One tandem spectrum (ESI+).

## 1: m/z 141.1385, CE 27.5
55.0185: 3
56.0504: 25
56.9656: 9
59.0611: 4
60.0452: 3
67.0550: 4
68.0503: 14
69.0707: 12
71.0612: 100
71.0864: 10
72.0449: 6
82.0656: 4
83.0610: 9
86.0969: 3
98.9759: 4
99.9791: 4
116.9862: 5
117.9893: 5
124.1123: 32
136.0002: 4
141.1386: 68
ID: Ion formula C8H17N2+; adduct and structure open. (p = 0.96).
Assigned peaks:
  56.0504 C3H6N+
  59.0611 C2H7N2+
  68.0503 C4H6N+
  69.0707 C5H9+
  71.0612 C3H7N2+
  71.0864 C5H11+
  83.0610 C4H7N2+
  124.1123 C8H14N+
  141.1386 C8H17N2+ precursor

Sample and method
Organism listed for the study: Hemerocallis fulva
Instrument: Q Exactive
Study: Reference metabolome of Hemerocallis fulva, several tissues, redundant spectra removed
